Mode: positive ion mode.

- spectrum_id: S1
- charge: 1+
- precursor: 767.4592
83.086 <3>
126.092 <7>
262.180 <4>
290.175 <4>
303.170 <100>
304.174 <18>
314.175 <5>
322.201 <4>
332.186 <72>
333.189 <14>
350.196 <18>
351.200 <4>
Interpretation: Unassigned. It comes off at 253 s.

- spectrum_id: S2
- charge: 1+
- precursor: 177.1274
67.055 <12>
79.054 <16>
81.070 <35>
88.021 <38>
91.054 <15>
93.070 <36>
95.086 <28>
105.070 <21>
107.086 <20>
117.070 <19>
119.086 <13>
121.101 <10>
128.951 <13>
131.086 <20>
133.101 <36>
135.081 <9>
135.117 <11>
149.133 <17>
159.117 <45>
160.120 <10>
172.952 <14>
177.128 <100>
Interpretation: Composition C12H17O+; not identified further. It comes off at 233 s.
Peaks: 67.055 C5H7+; 79.054 C6H7+; 81.070 C6H9+; 91.054 C7H7+; 93.070 C7H9+; 95.086 C7H11+; 105.070 C8H9+; 107.086 C8H11+; 117.070 C9H9+; 119.086 C9H11+; 121.101 C9H13+; 131.086 C10H11+; 133.101 C10H13+; 135.081 C9H11O+; 135.117 C10H15+; 149.133 C11H17+; 159.117 C12H15+; 177.128 C12H17O+ (precursor)

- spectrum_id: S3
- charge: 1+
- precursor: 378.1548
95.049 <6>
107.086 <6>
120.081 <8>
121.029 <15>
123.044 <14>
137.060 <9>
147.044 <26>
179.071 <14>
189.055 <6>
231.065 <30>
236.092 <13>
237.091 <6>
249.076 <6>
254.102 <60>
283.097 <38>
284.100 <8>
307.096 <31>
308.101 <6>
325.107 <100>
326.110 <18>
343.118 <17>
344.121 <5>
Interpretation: Composition C19H24NO7+; not identified further. It comes off at 192 s.
Peaks: 95.049 C6H7O+; 107.086 C8H11+; 121.029 C7H5O2+; 123.044 C7H7O2+; 137.060 C8H9O2+; 147.044 C9H7O2+; 179.071 C10H11O3+; 189.055 C11H9O3+; 231.065 C13H11O4+; 236.092 C12H14NO4+; 237.091 C16H13O2+; 249.076 C13H13O5+; 254.102 C12H16NO5+; 283.097 C17H15O4+; 307.096 C19H15O4+; 325.107 C19H17O5+; 343.118 C19H19O6+

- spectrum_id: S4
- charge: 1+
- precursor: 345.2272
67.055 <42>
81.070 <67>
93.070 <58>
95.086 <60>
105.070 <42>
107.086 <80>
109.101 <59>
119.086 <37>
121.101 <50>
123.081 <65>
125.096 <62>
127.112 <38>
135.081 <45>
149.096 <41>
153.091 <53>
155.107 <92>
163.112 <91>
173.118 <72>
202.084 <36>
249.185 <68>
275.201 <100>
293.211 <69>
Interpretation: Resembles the [M+H-H2O]+ spectrum of FA 18:2;O3 (m/z 311.2217); the precursor differs by +H2O2. Ion formula C18H33O6+. Treat the relationship as a lead only. It comes off at 221 s.
Peaks: 67.055 C5H7+; 81.070 C6H9+; 93.070 C7H9+; 95.086 C7H11+; 105.070 C8H9+; 107.086 C8H11+; 109.101 C8H13+; 119.086 C9H11+; 121.101 C9H13+; 123.081 C8H11O+; 125.096 C8H13O+; 135.081 C9H11O+; 149.096 C10H13O+; 153.091 C9H13O2+; 155.107 C9H15O2+; 163.112 C11H15O+

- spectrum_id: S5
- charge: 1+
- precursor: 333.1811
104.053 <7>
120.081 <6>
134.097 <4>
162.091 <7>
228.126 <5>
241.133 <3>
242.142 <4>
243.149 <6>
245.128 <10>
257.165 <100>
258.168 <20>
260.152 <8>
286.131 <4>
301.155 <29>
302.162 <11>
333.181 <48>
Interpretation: C18H25N2O4+; most likely C18H24N2O4 as [M+H]+. No structure assigned. It comes off at 210 s.
Peaks: 120.081 C8H10N+; 162.091 C10H12NO+; 243.149 C15H19N2O+; 245.128 C14H17N2O2+; 257.165 C16H21N2O+; 301.155 C17H21N2O3+; 302.162 C17H22N2O3+•; 333.181 C18H25N2O4+ (precursor)

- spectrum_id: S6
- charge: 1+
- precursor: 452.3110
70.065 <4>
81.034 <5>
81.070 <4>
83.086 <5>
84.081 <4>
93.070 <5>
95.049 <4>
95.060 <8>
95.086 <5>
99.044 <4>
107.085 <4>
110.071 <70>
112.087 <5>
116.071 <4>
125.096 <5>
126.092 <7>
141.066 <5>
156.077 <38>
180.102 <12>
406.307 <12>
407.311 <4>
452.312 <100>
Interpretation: C24H42N3O5+; most likely C24H41N3O5 as [M+H]+. No structure assigned. It comes off at 214 s.
Possible structures for C24H41N3O5 [M+H]+ (probability): O=C(CCCCCCCC1OC1CCCCCCCCO)NC(Cc1cnc[nH]1)C(=O)O (in silico) (8%); O=C(O)CCCCCCCCCCCCCCCCC(=O)NC(Cc1cnc[nH]1)C(=O)O (in silico) (8%); something else (84%)
Peaks: 70.065 C4H8N+; 81.034 C5H5O+; 81.070 C6H9+; 83.086 C6H11+; 84.081 C5H10N+; 93.070 C7H9+; 95.049 C6H7O+; 95.060 C5H7N2+; 95.086 C7H11+; 99.044 C5H7O2+; 107.085 C8H11+; 110.071 C5H8N3+; 112.087 C5H10N3+; 116.071 C5H10NO2+; 125.096 C8H13O+; 126.092 C7H12NO+; 141.066 C6H9N2O2+; 156.077 C6H10N3O2+; 180.102 C10H14NO2+; 406.307 C23H40N3O3+; 452.312 C24H42N3O5+ (precursor)

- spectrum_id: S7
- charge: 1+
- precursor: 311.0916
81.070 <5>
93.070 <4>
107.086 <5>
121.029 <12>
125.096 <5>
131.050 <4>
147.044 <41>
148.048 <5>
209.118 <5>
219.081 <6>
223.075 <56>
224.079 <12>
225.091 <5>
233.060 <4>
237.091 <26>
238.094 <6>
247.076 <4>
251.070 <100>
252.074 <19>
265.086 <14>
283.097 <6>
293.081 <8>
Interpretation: Composition C18H15O5+; not identified further. It comes off at 186 s.
Peaks: 81.070 C6H9+; 121.029 C7H5O2+; 131.050 C9H7O+; 147.044 C9H7O2+; 219.081 C16H11O+; 223.075 C15H11O2+; 225.091 C15H13O2+; 233.060 C16H9O2+; 237.091 C16H13O2+; 247.076 C17H11O2+; 251.070 C16H11O3+; 265.086 C17H13O3+; 283.097 C17H15O4+; 293.081 C18H13O4+

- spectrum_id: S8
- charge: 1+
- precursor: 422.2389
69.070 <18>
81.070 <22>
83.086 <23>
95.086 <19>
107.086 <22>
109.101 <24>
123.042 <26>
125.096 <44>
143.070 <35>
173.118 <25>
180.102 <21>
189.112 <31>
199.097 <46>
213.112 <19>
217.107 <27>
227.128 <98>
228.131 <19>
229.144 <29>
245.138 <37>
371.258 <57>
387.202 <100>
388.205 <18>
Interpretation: Composition C19H36NO9+; not identified further. Class: Glycerolipids. It comes off at 222 s.
Peaks: 69.070 C5H9+; 81.070 C6H9+; 83.086 C6H11+; 95.086 C7H11+; 107.086 C8H11+; 109.101 C8H13+; 125.096 C8H13O+; 143.070 C7H11O3+; 173.118 C9H17O3+; 180.102 C10H14NO2+; 189.112 C9H17O4+; 199.097 C10H15O4+; 213.112 C11H17O4+; 217.107 C10H17O5+; 227.128 C12H19O4+; 229.144 C12H21O4+; 245.138 C12H21O5+; 387.202 C19H31O8+

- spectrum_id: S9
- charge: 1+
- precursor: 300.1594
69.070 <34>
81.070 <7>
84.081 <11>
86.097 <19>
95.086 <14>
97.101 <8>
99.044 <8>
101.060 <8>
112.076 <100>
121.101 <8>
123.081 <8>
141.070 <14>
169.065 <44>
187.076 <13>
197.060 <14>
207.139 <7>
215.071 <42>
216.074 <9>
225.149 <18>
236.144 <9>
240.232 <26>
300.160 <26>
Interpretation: C18H22NO3+; most likely C18H21NO3 as [M+H]+. No structure assigned. It comes off at 254 s.
Possible structures for C18H21NO3 [M+H]+ (probability): O=C(C=CC=CC=Cc1ccc(O)c(O)c1)N1CCCCC1 (45%); O=C(CC=CC=Cc1ccc2c(c1)OCO2)N1CCCCC1 (9%); something else (46%)
Peaks: 69.070 C5H9+; 81.070 C6H9+; 84.081 C5H10N+; 86.097 C5H12N+; 95.086 C7H11+; 97.101 C7H13+; 99.044 C5H7O2+; 101.060 C5H9O2+; 112.076 C6H10NO+; 121.101 C9H13+; 123.081 C8H11O+; 141.070 C11H9+; 169.065 C12H9O+; 187.076 C12H11O2+; 197.060 C13H9O2+; 207.139 C13H19O2+; 215.071 C13H11O3+; 236.144 C17H18N+; 300.160 C18H22NO3+ (precursor)

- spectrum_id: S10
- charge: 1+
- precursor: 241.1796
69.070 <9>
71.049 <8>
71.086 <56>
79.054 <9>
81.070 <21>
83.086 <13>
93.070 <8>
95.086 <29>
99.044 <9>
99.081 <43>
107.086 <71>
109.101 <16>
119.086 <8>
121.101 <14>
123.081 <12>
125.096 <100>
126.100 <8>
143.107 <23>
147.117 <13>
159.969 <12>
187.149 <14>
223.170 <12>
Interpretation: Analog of FA 18:3;O; mass difference -54.0470, -C4H6. Ion C14H25O3+, neutral C14H24O3. Treat the relationship as a lead only. It comes off at 255 s.
Peaks: 69.070 C5H9+; 71.086 C5H11+; 79.054 C6H7+; 81.070 C6H9+; 83.086 C6H11+; 93.070 C7H9+; 95.086 C7H11+; 99.081 C6H11O+; 107.086 C8H11+; 109.101 C8H13+; 119.086 C9H11+; 121.101 C9H13+; 123.081 C8H11O+; 125.096 C8H13O+; 147.117 C11H15+; 187.149 C14H19+; 223.170 C14H23O2+

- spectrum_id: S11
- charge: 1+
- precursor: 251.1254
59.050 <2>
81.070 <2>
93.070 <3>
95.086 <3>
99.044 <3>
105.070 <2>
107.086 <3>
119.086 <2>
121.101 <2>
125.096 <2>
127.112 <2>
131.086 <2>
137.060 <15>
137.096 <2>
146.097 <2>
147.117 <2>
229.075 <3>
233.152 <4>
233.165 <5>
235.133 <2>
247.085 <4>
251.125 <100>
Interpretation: Composition C12H20NaO4+; not identified further. This ion alone may not settle the call. It comes off at 220 s.
Peaks: 59.050 C3H7O+; 81.070 C6H9+; 93.070 C7H9+; 95.086 C7H11+; 99.044 C5H7O2+; 105.070 C8H9+; 107.086 C8H11+; 119.086 C9H11+; 121.101 C9H13+; 125.096 C8H13O+; 127.112 C8H15O+; 131.086 C10H11+; 137.060 C8H9O2+; 137.096 C9H13O+; 147.117 C11H15+; 251.125 C12H20NaO4+ (precursor)

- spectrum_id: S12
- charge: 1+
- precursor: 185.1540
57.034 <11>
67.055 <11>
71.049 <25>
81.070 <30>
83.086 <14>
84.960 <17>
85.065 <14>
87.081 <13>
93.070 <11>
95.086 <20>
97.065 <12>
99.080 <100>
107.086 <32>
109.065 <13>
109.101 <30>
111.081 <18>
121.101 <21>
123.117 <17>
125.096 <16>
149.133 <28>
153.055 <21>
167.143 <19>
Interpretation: C11H21O2+; most likely C11H20O2 as [M+H]+. No structure assigned. It comes off at 184 s.
Peaks: 57.034 C3H5O+; 67.055 C5H7+; 71.049 C4H7O+; 81.070 C6H9+; 83.086 C6H11+; 85.065 C5H9O+; 87.081 C5H11O+; 93.070 C7H9+; 95.086 C7H11+; 97.065 C6H9O+; 99.080 C6H11O+; 107.086 C8H11+; 109.101 C8H13+; 111.081 C7H11O+; 121.101 C9H13+; 123.117 C9H15+; 125.096 C8H13O+; 149.133 C11H17+; 167.143 C11H19O+

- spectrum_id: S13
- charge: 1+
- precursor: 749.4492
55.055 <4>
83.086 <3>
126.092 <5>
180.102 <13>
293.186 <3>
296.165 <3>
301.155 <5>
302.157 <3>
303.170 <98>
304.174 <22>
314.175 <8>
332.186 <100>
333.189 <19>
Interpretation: Unknown. It comes off at 253 s.

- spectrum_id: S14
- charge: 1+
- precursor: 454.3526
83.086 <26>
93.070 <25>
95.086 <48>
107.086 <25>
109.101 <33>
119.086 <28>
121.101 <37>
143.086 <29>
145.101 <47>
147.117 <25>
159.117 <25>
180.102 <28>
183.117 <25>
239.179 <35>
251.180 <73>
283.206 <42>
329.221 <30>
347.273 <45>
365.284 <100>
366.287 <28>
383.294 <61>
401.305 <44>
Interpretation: Composition C26H48NO5+; not identified further. It comes off at 235 s.
Peaks: 83.086 C6H11+; 93.070 C7H9+; 95.086 C7H11+; 107.086 C8H11+; 109.101 C8H13+; 119.086 C9H11+; 121.101 C9H13+; 143.086 C11H11+; 145.101 C11H13+; 147.117 C11H15+; 159.117 C12H15+; 180.102 C10H14NO2+; 183.117 C14H15+; 239.179 C18H23+; 365.284 C26H37O+; 383.294 C26H39O2+; 401.305 C26H41O3+

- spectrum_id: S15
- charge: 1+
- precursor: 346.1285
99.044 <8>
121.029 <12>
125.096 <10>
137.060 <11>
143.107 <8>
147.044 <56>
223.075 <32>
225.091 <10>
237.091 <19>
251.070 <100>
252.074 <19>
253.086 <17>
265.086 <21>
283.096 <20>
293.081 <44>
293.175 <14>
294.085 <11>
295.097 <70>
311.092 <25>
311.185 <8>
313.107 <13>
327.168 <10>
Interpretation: Composition C18H20NO6+; not identified further. It comes off at 187 s.
Peaks: 99.044 C5H7O2+; 121.029 C7H5O2+; 125.096 C8H13O+; 137.060 C8H9O2+; 143.107 C8H15O2+; 147.044 C9H7O2+; 223.075 C15H11O2+; 225.091 C15H13O2+; 237.091 C16H13O2+; 251.070 C16H11O3+; 253.086 C16H13O3+; 265.086 C17H13O3+; 283.096 C17H15O4+; 293.081 C18H13O4+; 311.092 C18H15O5+

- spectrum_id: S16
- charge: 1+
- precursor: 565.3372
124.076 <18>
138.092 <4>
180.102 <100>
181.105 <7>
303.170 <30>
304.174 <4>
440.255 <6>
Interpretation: No confident match or formula. It comes off at 243 s.

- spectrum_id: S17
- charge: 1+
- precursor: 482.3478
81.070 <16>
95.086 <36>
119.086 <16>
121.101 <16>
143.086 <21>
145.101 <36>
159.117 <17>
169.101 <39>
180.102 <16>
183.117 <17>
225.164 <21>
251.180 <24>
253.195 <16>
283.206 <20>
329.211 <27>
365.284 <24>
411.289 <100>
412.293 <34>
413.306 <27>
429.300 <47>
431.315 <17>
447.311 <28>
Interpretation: C27H48NO6+; most likely C27H44O6 as [M+NH4]+. No structure assigned. Class: Steroids and steroid derivatives. It comes off at 254 s.
Possible structures for C27H44O6 [M+NH4]+ (probability): Ecdysone, CC(C(O)CCC(C)(C)O)C1CCC2(O)C3=CC(=O)C4CC(O)C(O)CC4(C)C3CCC12C (15%); Ponasterone A, CC(C)CCC(O)C(C)(O)C1CCC2(O)C3=CC(=O)C4CC(O)C(O)CC4(C)C3CCC12C (8%); CC(=CCCC(C)C1CCC2C3C(O)CC4CC(O)CC(O)C4(C)C3CC(O)C12C)C(=O)O (3%); something else (74%)
Peaks: 81.070 C6H9+; 95.086 C7H11+; 119.086 C9H11+; 121.101 C9H13+; 143.086 C11H11+; 145.101 C11H13+; 159.117 C12H15+; 169.101 C13H13+; 180.102 C10H14NO2+; 183.117 C14H15+; 225.164 C17H21+; 251.180 C19H23+; 253.195 C19H25+; 365.284 C26H37O+; 411.289 C27H39O3+; 429.300 C27H41O4+; 447.311 C27H43O5+

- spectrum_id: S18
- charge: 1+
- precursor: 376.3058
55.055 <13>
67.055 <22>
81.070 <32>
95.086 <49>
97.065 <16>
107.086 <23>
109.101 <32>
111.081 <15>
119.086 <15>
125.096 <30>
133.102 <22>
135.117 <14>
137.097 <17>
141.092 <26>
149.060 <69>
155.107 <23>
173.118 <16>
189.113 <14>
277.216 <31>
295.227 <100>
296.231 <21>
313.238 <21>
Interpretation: C20H42NO5+; most likely C20H38O5 as [M+NH4]+. No structure assigned. Class: Fatty Acyls. It comes off at 256 s.
Peaks: 55.055 C4H7+; 67.055 C5H7+; 81.070 C6H9+; 95.086 C7H11+; 97.065 C6H9O+; 107.086 C8H11+; 109.101 C8H13+; 111.081 C7H11O+; 119.086 C9H11+; 125.096 C8H13O+; 133.102 C10H13+; 135.117 C10H15+; 137.097 C9H13O+; 141.092 C8H13O2+; 149.060 C9H9O2+; 155.107 C9H15O2+; 173.118 C9H17O3+; 189.113 C9H17O4+; 277.216 C18H29O2+; 295.227 C18H31O3+; 313.238 C18H33O4+

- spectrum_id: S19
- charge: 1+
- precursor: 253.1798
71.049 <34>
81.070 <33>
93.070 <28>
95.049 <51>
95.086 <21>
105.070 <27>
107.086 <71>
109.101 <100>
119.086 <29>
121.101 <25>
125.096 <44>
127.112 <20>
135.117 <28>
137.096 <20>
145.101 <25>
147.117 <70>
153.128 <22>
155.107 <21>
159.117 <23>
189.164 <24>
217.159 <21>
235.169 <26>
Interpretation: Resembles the [M+H-H2O]+ spectrum of 5-hydroxyculmorin (CC1(C)C(O)CCC2(C)C3C(O)CC2(C)C(O)C31, m/z 237.1849); the precursor differs by +O. That gives C15H25O3+. The scaffold is a hypothesis. It comes off at 216 s.
Peaks: 81.070 C6H9+; 93.070 C7H9+; 95.049 C6H7O+; 95.086 C7H11+; 105.070 C8H9+; 107.086 C8H11+; 109.101 C8H13+; 119.086 C9H11+; 121.101 C9H13+; 125.096 C8H13O+; 135.117 C10H15+; 137.096 C9H13O+; 147.117 C11H15+; 153.128 C10H17O+; 159.117 C12H15+; 217.159 C15H21O+; 235.169 C15H23O2+

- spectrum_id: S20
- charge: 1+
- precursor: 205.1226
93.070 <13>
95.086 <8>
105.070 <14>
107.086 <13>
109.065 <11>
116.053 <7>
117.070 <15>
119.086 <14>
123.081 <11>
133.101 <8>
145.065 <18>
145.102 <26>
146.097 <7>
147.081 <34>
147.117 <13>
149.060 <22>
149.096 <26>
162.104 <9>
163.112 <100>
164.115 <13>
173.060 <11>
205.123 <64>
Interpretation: Composition C13H17O2+; not identified further. It comes off at 215 s.
Peaks: 93.070 C7H9+; 95.086 C7H11+; 105.070 C8H9+; 107.086 C8H11+; 109.065 C7H9O+; 117.070 C9H9+; 119.086 C9H11+; 123.081 C8H11O+; 133.101 C10H13+; 145.065 C10H9O+; 145.102 C11H13+; 147.081 C10H11O+; 147.117 C11H15+; 149.060 C9H9O2+; 149.096 C10H13O+; 163.112 C11H15O+; 205.123 C13H17O2+ (precursor)

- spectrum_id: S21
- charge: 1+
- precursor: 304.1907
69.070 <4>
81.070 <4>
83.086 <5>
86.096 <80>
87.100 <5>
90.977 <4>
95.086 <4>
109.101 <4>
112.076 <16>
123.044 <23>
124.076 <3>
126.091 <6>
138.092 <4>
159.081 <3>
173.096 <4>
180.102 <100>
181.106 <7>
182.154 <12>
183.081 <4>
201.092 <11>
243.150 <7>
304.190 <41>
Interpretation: Composition C18H26NO3+; not identified further. It comes off at 245 s.
Peaks: 69.070 C5H9+; 83.086 C6H11+; 86.096 C5H12N+; 95.086 C7H11+; 112.076 C6H10NO+; 123.044 C7H7O2+; 126.091 C7H12NO+; 138.092 C8H12NO+; 173.096 C12H13O+; 180.102 C10H14NO2+; 182.154 C11H20NO+; 201.092 C13H13O2+; 304.190 C18H26NO3+ (precursor)

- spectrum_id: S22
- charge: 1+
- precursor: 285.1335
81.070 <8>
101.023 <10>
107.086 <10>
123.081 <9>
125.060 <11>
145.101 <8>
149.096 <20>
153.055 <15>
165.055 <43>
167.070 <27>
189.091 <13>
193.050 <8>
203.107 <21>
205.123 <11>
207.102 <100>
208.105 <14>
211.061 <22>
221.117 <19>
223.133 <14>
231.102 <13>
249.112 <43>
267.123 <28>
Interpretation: C14H21O6+; most likely C14H20O6 as [M+H]+. No structure assigned. It comes off at 197 s.
Possible structures for C14H20O6 [M+H]+ (probability): Cc1c(CCCC(C)O)oc(CCC(=O)O)c1C(=O)O (21%); something else (79%)
Peaks: 81.070 C6H9+; 101.023 C4H5O3+; 107.086 C8H11+; 123.081 C8H11O+; 125.060 C7H9O2+; 145.101 C11H13+; 149.096 C10H13O+; 153.055 C8H9O3+; 165.055 C9H9O3+; 167.070 C9H11O3+; 189.091 C12H13O2+; 203.107 C13H15O2+; 205.123 C13H17O2+; 207.102 C12H15O3+; 211.061 C10H11O5+; 221.117 C13H17O3+; 223.133 C13H19O3+; 231.102 C14H15O3+; 249.112 C14H17O4+; 267.123 C14H19O5+

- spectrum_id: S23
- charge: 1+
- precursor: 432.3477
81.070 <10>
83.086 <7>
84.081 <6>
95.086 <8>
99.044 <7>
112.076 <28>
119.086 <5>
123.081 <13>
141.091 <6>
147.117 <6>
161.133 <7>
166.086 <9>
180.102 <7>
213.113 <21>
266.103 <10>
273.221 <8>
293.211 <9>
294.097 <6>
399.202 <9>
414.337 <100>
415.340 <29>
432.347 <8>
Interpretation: C27H46NO3+; most likely C27H45NO3 as [M+H]+. No structure assigned. Class: Steroids and steroid derivatives. It comes off at 219 s.
Possible structures for C27H45NO3 [M+H]+ (probability): CC1CNC2C(C)C3C(CC4C5CCC6CC(O)CCC6(C)C5CCC43C)OC2(O)C1 (7%); Peimine, CC1CCC2N(C1)CC1C3CC4C(CC(O)C5CC(O)CCC54C)C3CCC1C2(C)O (5%); something else (88%)
Peaks: 81.070 C6H9+; 83.086 C6H11+; 84.081 C5H10N+; 95.086 C7H11+; 99.044 C5H7O2+; 112.076 C6H10NO+; 119.086 C9H11+; 123.081 C8H11O+; 141.091 C8H13O2+; 147.117 C11H15+; 161.133 C12H17+; 166.086 C9H12NO2+; 180.102 C10H14NO2+; 273.221 C19H29O+; 293.211 C18H29O3+; 414.337 C27H44NO2+; 432.347 C27H46NO3+ (precursor)

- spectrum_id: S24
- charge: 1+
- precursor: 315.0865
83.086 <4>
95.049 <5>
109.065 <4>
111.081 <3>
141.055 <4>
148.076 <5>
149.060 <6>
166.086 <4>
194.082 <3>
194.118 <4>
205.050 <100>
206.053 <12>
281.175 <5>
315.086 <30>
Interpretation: C17H15O6+; most likely C17H14O6 as [M+H]+. No structure assigned. It comes off at 195 s.
Peaks: 95.049 C6H7O+; 109.065 C7H9O+; 149.060 C9H9O2+; 205.050 C11H9O4+; 315.086 C17H15O6+ (precursor)

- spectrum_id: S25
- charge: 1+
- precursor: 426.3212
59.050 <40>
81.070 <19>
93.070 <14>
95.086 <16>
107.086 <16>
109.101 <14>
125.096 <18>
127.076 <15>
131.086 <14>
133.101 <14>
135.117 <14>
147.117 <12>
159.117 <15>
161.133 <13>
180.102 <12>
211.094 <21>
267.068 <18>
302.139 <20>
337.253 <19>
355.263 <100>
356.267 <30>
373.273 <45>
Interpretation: C24H44NO5+; most likely C24H40O5 as [M+NH4]+. No structure assigned. It comes off at 232 s.
Possible structures for C24H40O5 [M+NH4]+ (probability): Muricholic acid, CC(CCC(=O)O)C1CCC2C3C(O)C(O)C4CC(O)CCC4(C)C3CCC12C (17%); CCCCCC(O)C=CC1C(CCCCCCC(=O)O)=C(C(=O)C(C)C)CC1O (7%); CCCCCC(O)C=CC1C(CCCCCCC(=O)O)=C(C(=O)CCC)CC1O (6%); 3beta,5alpha,6beta-Trihydroxycholan-24-oic Acid, CC(CCC(=O)O)C1CCC2C3CC(O)C4(O)CC(O)CCC4(C)C3CCC12C (6%); C=CC(O)(CC=CC1C(O)CC(=O)C1CCCCCCC(=O)O)CCCCCC (5%); something else (59%)
Peaks: 59.050 C3H7O+; 81.070 C6H9+; 93.070 C7H9+; 95.086 C7H11+; 107.086 C8H11+; 109.101 C8H13+; 125.096 C8H13O+; 127.076 C7H11O2+; 131.086 C10H11+; 133.101 C10H13+; 135.117 C10H15+; 147.117 C11H15+; 159.117 C12H15+; 161.133 C12H17+; 180.102 C10H14NO2+; 337.253 C24H33O+; 355.263 C24H35O2+; 373.273 C24H37O3+

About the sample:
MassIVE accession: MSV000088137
